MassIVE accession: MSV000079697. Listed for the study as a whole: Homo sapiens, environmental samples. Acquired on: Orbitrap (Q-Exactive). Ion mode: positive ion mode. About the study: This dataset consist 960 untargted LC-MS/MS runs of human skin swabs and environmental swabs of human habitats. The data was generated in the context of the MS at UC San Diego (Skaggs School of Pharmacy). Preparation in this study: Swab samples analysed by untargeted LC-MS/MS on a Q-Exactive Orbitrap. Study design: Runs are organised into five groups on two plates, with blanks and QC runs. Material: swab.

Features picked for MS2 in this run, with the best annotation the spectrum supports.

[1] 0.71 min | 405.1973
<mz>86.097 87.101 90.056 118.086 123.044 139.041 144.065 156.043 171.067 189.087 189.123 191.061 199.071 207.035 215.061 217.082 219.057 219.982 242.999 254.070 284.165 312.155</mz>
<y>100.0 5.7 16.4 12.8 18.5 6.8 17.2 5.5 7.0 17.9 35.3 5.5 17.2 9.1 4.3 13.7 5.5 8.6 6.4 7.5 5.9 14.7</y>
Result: Likely formula C16H28N4O8 ([M+H]+, ion C16H29N4O8+).
Peak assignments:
- 86.097 = C5H12N+
- 90.056 = C3H8NO2+
- 118.086 = C5H12NO2+
- 123.044 = C7H7O2+
- 144.065 = C6H10NO3+
- 171.067 = C9H7N4+
- 189.087 = C7H13N2O4+
- 189.123 = C8H17N2O3+
- 191.061 = C13H7N2+
- 199.071 = C8H11N2O4+
- 217.082 = C8H13N2O5+
- 312.155 = C14H22N3O5+ (loss of C2H7NO3)
Possible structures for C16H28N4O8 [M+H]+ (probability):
- CC(C)CC(NC(=O)C(NC(=O)C(N)CC(=O)O)C(C)O)C(=O)NCC(=O)O (in silico) (14%)
- CCC(C)C(NC(=O)C(NC(=O)C(N)CC(=O)O)C(C)O)C(=O)NCC(=O)O (in silico) (4%)
- none of these (82%)

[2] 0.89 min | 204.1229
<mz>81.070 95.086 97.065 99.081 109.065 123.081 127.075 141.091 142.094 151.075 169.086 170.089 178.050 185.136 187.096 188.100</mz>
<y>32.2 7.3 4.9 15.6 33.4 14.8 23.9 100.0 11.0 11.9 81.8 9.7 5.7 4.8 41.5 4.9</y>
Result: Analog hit: gamma-Octanolactone | CCCCC1CCC(=O)O1 | [M+NH4]+ | delta +43.9898 | +CO2. That gives C9H14O4 ([M+NH4]+). The link is tentative.
Peak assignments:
- 81.070 = C6H9+
- 127.075 = C7H11O2+ (loss of C2H7NO2)
- 141.091 = C8H13O2+ (loss of CH5NO2)
- 151.075 = C9H11O2+ (loss of 2 H2O + NH3)
- 169.086 = C9H13O3+ (loss of H2O + NH3)
- 187.096 = C9H15O4+ (loss of NH3)

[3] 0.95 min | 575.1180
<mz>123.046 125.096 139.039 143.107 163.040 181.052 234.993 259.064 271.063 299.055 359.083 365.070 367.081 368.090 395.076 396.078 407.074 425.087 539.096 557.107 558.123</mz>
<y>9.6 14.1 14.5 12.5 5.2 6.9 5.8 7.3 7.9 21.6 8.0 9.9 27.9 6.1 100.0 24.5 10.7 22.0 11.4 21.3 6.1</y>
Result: Likely formula C30H22O12 ([M+H]+, ion C30H23O12+).
Peak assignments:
- 139.039 = C7H7O3+
- 163.040 = C9H7O3+
- 234.993 = C3H7O12+
- 299.055 = C16H11O6+
- 367.081 = C20H15O7+
- 395.076 = C21H15O8+
- 425.087 = C22H17O9+
- 539.096 = C30H19O10+ (loss of 2 H2O)
- 557.107 = C30H21O11+ (loss of H2O)
Possible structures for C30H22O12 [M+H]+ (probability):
- O=C1Oc2cc(O)c3c(c2C12c1c(O)cc(O)cc1OC2c1ccc(O)c(O)c1)OC(c1ccc(O)c(O)c1)C(O)C3 (10%)
- none of these (90%)

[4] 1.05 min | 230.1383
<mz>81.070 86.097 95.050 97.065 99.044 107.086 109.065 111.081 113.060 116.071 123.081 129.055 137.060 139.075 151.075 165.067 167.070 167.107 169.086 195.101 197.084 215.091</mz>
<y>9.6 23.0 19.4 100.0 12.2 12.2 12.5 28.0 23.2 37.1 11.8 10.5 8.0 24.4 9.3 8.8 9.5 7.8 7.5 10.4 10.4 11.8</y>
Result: Ion formula probably C11H20NO4+.
Peak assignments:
- 81.070 = C6H9+
- 95.050 = C6H7O+
- 97.065 = C6H9O+
- 99.044 = C5H7O2+
- 107.086 = C8H11+
- 109.065 = C7H9O+
- 111.081 = C7H11O+
- 113.060 = C6H9O2+
- 129.055 = C6H9O3+
- 137.060 = C8H9O2+ (loss of C3H11NO2)
- 139.075 = C8H11O2+ (loss of C3H9NO2)
- 151.075 = C9H11O2+ (loss of C2H9NO2)
- 167.070 = C9H11O3+ (loss of C2H9NO)
- 167.107 = C10H15O2+ (loss of CH5NO2)
- 169.086 = C9H13O3+ (loss of C2H7NO)
- 195.101 = C11H15O3+ (loss of H2O + NH3)

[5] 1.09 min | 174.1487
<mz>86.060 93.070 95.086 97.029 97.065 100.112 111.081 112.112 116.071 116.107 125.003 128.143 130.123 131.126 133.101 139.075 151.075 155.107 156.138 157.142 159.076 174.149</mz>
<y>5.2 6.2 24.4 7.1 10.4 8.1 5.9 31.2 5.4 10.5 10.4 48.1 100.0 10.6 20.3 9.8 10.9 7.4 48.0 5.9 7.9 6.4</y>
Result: The ion is C9H20NO2+.
Peak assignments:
- 86.060 = C4H8NO+ (loss of C5H12O)
- 93.070 = C7H9+ (loss of C2H11NO2)
- 95.086 = C7H11+ (loss of C2H9NO2)
- 97.065 = C6H9O+ (loss of C3H11NO)
- 100.112 = C6H14N+ (loss of C3H6O2)
- 111.081 = C7H11O+ (loss of C2H9NO)
- 112.112 = C7H14N+ (loss of C2H6O2)
- 116.071 = C5H10NO2+ (loss of C4H10)
- 116.107 = C6H14NO+ (loss of C3H6O)
- 128.143 = C8H18N+ (loss of CH2O2)
- 130.123 = C7H16NO+ (loss of C2H4O)
- 156.138 = C9H18NO+ (loss of H2O)
- 174.149 = C9H20NO2+ (precursor)

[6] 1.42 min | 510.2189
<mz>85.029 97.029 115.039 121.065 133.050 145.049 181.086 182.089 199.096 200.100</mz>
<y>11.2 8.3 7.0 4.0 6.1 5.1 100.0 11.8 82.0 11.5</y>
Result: Likely formula C21H32O13 ([M+NH4]+, ion C21H36NO13+).
Peak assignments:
- 85.029 = C4H5O2+
- 97.029 = C5H5O2+
- 115.039 = C5H7O3+
- 121.065 = C8H9O+
- 133.050 = C5H9O4+
- 145.049 = C6H9O4+
- 181.086 = C10H13O3+
- 199.096 = C10H15O4+

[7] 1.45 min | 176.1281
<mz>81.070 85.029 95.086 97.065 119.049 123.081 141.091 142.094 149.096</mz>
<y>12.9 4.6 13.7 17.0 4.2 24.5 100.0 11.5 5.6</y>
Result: Likely formula C8H14O3 ([M+NH4]+, ion C8H18NO3+).
Peak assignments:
- 81.070 = C6H9+ (loss of C2H9NO3)
- 85.029 = C4H5O2+ (loss of C4H13NO)
- 95.086 = C7H11+ (loss of CH7NO3)
- 97.065 = C6H9O+ (loss of C2H9NO2)
- 141.091 = C8H13O2+ (loss of H2O + NH3)

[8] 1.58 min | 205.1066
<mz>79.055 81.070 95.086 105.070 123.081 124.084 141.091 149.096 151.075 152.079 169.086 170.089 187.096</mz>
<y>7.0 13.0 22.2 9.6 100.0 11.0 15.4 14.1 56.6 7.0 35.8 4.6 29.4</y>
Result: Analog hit: Hydroxysebacic acid | O=C(O)CCCCCCC(O)CC(=O)O | [M+H]+ | delta -14.0157 | -CH2. That gives C9H16O5 ([M+H]+). The formula is firmer than the structure.
Peak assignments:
- 79.055 = C6H7+
- 81.070 = C6H9+
- 95.086 = C7H11+
- 105.070 = C8H9+
- 141.091 = C8H13O2+ (loss of CH2O2 + H2O)
- 151.075 = C9H11O2+ (loss of 3 H2O)
- 169.086 = C9H13O3+ (loss of 2 H2O)
- 187.096 = C9H15O4+ (loss of H2O)

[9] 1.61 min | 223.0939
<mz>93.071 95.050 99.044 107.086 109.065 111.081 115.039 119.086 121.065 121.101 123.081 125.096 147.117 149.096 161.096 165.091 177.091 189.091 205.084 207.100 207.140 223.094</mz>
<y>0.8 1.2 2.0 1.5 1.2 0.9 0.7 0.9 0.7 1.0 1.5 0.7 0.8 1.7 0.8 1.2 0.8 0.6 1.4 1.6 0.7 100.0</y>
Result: Likely formula C10H16O4 ([M+Na]+, ion C10H16NaO4+).
Peak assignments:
- 95.050 = C6H7O+
- 99.044 = C5H7O2+
- 107.086 = C8H11+
- 109.065 = C7H9O+
- 111.081 = C7H11O+
- 115.039 = C5H7O3+
- 119.086 = C9H11+
- 121.065 = C8H9O+
- 165.091 = C10H13O2+ (loss of H3NaO2)
- 205.084 = C10H14NaO3+ (loss of H2O)
- 223.094 = C10H16NaO4+ (precursor)

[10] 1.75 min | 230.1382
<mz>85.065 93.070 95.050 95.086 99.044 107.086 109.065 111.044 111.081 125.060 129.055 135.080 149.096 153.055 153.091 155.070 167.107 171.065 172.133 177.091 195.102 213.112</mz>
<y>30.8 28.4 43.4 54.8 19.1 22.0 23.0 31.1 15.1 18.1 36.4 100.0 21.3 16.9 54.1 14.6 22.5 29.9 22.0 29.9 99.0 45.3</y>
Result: The ion is C11H20NO4+.
Peak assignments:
- 85.065 = C5H9O+
- 93.070 = C7H9+
- 95.050 = C6H7O+
- 95.086 = C7H11+
- 99.044 = C5H7O2+
- 107.086 = C8H11+
- 109.065 = C7H9O+
- 111.044 = C6H7O2+
- 111.081 = C7H11O+
- 125.060 = C7H9O2+
- 129.055 = C6H9O3+
- 153.055 = C8H9O3+ (loss of C3H11NO)
- 155.070 = C8H11O3+ (loss of C3H9NO)
- 167.107 = C10H15O2+ (loss of CH5NO2)
- 171.065 = C8H11O4+ (loss of C3H9N)
- 172.133 = C9H18NO2+ (loss of C2H2O2)
- 177.091 = C11H13O2+ (loss of 2 H2O + NH3)
- 195.102 = C11H15O3+ (loss of H2O + NH3)
- 213.112 = C11H17O4+ (loss of NH3)

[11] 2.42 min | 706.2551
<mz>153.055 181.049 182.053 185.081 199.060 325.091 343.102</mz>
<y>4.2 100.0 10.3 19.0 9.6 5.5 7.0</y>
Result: Likely formula C30H40O18 ([M+NH4]+, ion C30H44NO18+).
Peak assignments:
- 153.055 = C8H9O3+
- 181.049 = C9H9O4+
- 185.081 = C9H13O4+
- 199.060 = C9H11O5+
- 325.091 = C15H17O8+
- 343.102 = C15H19O9+

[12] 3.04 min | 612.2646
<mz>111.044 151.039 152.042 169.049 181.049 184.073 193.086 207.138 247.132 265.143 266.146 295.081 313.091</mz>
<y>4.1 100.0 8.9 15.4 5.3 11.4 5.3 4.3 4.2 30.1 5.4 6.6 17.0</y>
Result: Likely formula C29H38O13 ([M+NH4]+, ion C29H42NO13+).
Peak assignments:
- 111.044 = C6H7O2+
- 151.039 = C8H7O3+
- 169.049 = C8H9O4+
- 181.049 = C9H9O4+
- 184.073 = C9H12O4+•
- 193.086 = C11H13O3+
- 207.138 = C13H19O2+
- 247.132 = C15H19O3+
- 265.143 = C15H21O4+
- 295.081 = C14H15O7+
- 313.091 = C14H17O8+
Possible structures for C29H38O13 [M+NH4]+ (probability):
- COc1cc(C(=O)OCC2OC(OC3CC4(C)COC(C)(C3)C4(O)C=CC(C)=CC(=O)O)C(O)C(O)C2O)ccc1O (44%)
- none of these (56%)

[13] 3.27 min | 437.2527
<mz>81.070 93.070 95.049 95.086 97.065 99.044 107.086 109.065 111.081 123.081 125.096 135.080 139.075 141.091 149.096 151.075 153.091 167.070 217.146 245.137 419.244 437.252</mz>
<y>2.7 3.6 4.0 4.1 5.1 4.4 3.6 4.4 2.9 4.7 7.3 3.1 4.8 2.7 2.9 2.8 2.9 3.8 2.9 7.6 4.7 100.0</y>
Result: Formula C24H36O7 ([M+H]+), rings plus double bonds: 7. No structure assigned.
Peak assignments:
- 81.070 = C6H9+
- 93.070 = C7H9+
- 95.049 = C6H7O+
- 95.086 = C7H11+
- 97.065 = C6H9O+
- 99.044 = C5H7O2+
- 107.086 = C8H11+
- 109.065 = C7H9O+
- 111.081 = C7H11O+
- 139.075 = C8H11O2+
- 141.091 = C8H13O2+
- 151.075 = C9H11O2+
- 167.070 = C9H11O3+
- 245.137 = C12H21O5+
- 419.244 = C24H35O6+ (loss of H2O)
- 437.252 = C24H37O7+ (precursor)

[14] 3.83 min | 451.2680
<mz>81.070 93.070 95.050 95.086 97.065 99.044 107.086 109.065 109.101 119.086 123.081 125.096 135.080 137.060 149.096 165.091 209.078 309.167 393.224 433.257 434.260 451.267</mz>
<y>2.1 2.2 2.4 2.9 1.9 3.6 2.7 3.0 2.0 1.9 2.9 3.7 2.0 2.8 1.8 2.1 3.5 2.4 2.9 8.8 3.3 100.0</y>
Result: Precursor ion composition C25H39O7+; no structure assigned.
Peak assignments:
- 81.070 = C6H9+
- 93.070 = C7H9+
- 95.050 = C6H7O+
- 95.086 = C7H11+
- 97.065 = C6H9O+
- 99.044 = C5H7O2+
- 107.086 = C8H11+
- 109.065 = C7H9O+
- 109.101 = C8H13+
- 119.086 = C9H11+
- 137.060 = C8H9O2+
- 165.091 = C10H13O2+
- 433.257 = C25H37O6+ (loss of H2O)
- 451.267 = C25H39O7+ (precursor)

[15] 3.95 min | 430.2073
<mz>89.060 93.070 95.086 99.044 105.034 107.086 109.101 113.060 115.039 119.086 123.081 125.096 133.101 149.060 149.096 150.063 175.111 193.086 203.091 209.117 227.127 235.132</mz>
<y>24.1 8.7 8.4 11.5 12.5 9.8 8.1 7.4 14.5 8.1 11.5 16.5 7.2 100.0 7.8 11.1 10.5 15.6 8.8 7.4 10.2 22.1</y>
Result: Likely formula C20H28O9 ([M+NH4]+, ion C20H32NO9+).
Peak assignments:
- 89.060 = C4H9O2+
- 93.070 = C7H9+
- 95.086 = C7H11+
- 99.044 = C5H7O2+
- 105.034 = C7H5O+
- 107.086 = C8H11+
- 109.101 = C8H13+
- 113.060 = C6H9O2+
- 115.039 = C5H7O3+
- 119.086 = C9H11+
- 149.060 = C9H9O2+
- 175.111 = C12H15O+
- 193.086 = C11H13O3+
- 203.091 = C9H15O5+
- 209.117 = C12H17O3+
- 227.127 = C12H19O4+
- 235.132 = C14H19O3+
Possible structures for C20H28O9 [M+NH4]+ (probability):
- O=C(CCCC(=O)OCCOCCOC(=O)c1ccccc1)OCCOCCO (in silico) (13%)
- none of these (87%)

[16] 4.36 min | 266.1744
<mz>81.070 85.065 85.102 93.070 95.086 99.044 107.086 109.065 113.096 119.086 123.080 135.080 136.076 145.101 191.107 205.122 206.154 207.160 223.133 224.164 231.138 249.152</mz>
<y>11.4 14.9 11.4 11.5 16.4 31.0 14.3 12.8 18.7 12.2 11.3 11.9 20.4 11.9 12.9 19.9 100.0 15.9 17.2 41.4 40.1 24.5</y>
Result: The ion is C15H24NO3+.
Peak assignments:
- 81.070 = C6H9+
- 85.065 = C5H9O+
- 85.102 = C6H13+
- 93.070 = C7H9+
- 95.086 = C7H11+
- 99.044 = C5H7O2+
- 107.086 = C8H11+
- 109.065 = C7H9O+
- 113.096 = C7H13O+
- 119.086 = C9H11+
- 136.076 = C8H10NO+
- 145.101 = C11H13+
- 191.107 = C12H15O2+ (loss of C3H9NO)
- 205.122 = C13H17O2+ (loss of C2H7NO)
- 206.154 = C13H20NO+ (loss of C2H4O2)
- 223.133 = C13H19O3+ (loss of C2H5N)
- 224.164 = C13H22NO2+ (loss of C2H2O)
- 231.138 = C15H19O2+ (loss of H2O + NH3)

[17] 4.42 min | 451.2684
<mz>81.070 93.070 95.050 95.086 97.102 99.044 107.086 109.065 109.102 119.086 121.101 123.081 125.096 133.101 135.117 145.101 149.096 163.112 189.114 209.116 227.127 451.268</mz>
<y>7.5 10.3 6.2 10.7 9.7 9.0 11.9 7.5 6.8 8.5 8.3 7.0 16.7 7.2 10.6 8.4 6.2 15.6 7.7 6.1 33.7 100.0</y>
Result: The ion is C25H39O7+.
Peak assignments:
- 81.070 = C6H9+
- 93.070 = C7H9+
- 95.050 = C6H7O+
- 95.086 = C7H11+
- 97.102 = C7H13+
- 99.044 = C5H7O2+
- 107.086 = C8H11+
- 109.065 = C7H9O+
- 109.102 = C8H13+
- 119.086 = C9H11+
- 135.117 = C10H15+
- 145.101 = C11H13+
- 163.112 = C11H15O+
- 227.127 = C12H19O4+
- 451.268 = C25H39O7+ (precursor)

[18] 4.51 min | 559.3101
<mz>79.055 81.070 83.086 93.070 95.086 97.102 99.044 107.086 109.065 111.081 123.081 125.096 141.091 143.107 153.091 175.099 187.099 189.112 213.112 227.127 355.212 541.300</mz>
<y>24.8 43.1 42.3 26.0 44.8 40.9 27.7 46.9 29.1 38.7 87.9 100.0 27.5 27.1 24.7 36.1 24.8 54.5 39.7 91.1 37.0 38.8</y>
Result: Ion C28H47O11+; neutral C28H46O11, RDBE 6; structure open.
Peak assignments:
- 79.055 = C6H7+
- 81.070 = C6H9+
- 83.086 = C6H11+
- 93.070 = C7H9+
- 95.086 = C7H11+
- 97.102 = C7H13+
- 99.044 = C5H7O2+
- 107.086 = C8H11+
- 109.065 = C7H9O+
- 111.081 = C7H11O+
- 141.091 = C8H13O2+
- 143.107 = C8H15O2+
- 189.112 = C9H17O4+
- 213.112 = C11H17O4+
- 227.127 = C12H19O4+
- 355.212 = C19H31O6+
- 541.300 = C28H45O10+ (loss of H2O)

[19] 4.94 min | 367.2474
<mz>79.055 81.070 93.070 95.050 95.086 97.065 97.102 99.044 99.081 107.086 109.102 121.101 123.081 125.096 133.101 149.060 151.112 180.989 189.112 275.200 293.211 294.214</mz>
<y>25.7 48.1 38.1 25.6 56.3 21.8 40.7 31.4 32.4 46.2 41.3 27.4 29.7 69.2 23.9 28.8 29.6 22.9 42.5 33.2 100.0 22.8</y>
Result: Ion formula probably C21H35O5+.
Peak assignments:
- 79.055 = C6H7+
- 81.070 = C6H9+
- 93.070 = C7H9+
- 95.050 = C6H7O+
- 95.086 = C7H11+
- 97.065 = C6H9O+
- 97.102 = C7H13+
- 99.044 = C5H7O2+
- 99.081 = C6H11O+
- 107.086 = C8H11+
- 109.102 = C8H13+
- 149.060 = C9H9O2+
- 151.112 = C10H15O+
- 189.112 = C9H17O4+
- 275.200 = C18H27O2+ (loss of C3H8O3)
- 293.211 = C18H29O3+ (loss of C3H6O2)

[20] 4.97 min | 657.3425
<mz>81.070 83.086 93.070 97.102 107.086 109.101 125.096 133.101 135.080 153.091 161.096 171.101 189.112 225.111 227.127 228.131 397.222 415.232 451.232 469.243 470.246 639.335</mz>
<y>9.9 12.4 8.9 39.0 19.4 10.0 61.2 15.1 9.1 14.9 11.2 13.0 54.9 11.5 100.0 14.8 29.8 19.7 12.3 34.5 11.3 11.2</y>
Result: Best formula C31H42F2N10O4 as [M+H]+; not identified further.
Peak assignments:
- 81.070 = C6H9+
- 83.086 = C6H11+
- 97.102 = C7H13+
- 109.101 = C8H13+
- 161.096 = C11H13O+
- 171.101 = C9H15O3+
- 189.112 = C9H17O4+
- 227.127 = C12H19O4+
- 639.335 = C31H41F2N10O3+ (loss of H2O)

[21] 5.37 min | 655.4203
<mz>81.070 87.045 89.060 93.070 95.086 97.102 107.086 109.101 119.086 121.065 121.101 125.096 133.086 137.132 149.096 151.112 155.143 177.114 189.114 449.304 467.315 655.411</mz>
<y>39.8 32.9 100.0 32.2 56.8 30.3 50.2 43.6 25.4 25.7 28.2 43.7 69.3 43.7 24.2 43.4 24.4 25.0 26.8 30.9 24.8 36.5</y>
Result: Formula C39H58O8 ([M+H]+), rings plus double bonds: 11. No structure assigned.
Peak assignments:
- 81.070 = C6H9+
- 87.045 = C4H7O2+
- 93.070 = C7H9+
- 95.086 = C7H11+
- 97.102 = C7H13+
- 107.086 = C8H11+
- 109.101 = C8H13+
- 119.086 = C9H11+
- 121.065 = C8H9O+
- 137.132 = C10H17+
- 151.112 = C10H15O+
- 155.143 = C10H19O+
- 449.304 = C30H41O3+
- 467.315 = C30H43O4+

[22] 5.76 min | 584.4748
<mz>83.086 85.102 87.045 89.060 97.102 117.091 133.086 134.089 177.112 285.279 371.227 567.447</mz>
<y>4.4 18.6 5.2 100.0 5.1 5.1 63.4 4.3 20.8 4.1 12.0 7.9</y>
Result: Level 3: related to the [M+NH4]+ ion of Polidocanol, CCCCCCCCCCCCOCCOCCOCCOCCOCCOCCOCCOCCOCCO, with -O (-15.9949 Da). So [M+NH4]+ of C30H62O9. The formula is firmer than the structure.
Peak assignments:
- 83.086 = C6H11+
- 85.102 = C6H13+
- 87.045 = C4H7O2+
- 89.060 = C4H9O2+
- 97.102 = C7H13+
- 117.091 = C6H13O2+
- 177.112 = C8H17O4+
- 285.279 = C18H37O2+
- 371.227 = C16H35O9+
- 567.447 = C30H63O9+ (loss of NH3)

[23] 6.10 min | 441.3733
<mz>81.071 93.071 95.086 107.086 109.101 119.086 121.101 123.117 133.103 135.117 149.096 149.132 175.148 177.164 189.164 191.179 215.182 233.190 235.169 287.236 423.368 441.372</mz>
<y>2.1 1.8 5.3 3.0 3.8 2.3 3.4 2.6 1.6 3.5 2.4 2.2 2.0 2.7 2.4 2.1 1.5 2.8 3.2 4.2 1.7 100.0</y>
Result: C30H48O2, seen as [M+H]+. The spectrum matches 11-oxo-alpha-amyrin, C12CCC3(C)C(C(=O)C=C4C5C(C)C(C)CCC5(C)CCC43C)C1(C)CCC(O)C2(C)C (MSI level 2).
Peak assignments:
- 81.071 = C6H9+
- 95.086 = C7H11+
- 107.086 = C8H11+
- 109.101 = C8H13+
- 119.086 = C9H11+
- 123.117 = C9H15+
- 135.117 = C10H15+
- 149.132 = C11H17+
- 175.148 = C13H19+
- 177.164 = C13H21+
- 189.164 = C14H21+
- 191.179 = C14H23+
- 233.190 = C16H25O+
- 235.169 = C15H23O2+
- 287.236 = C20H31O+
- 441.372 = C30H49O2+ (precursor)
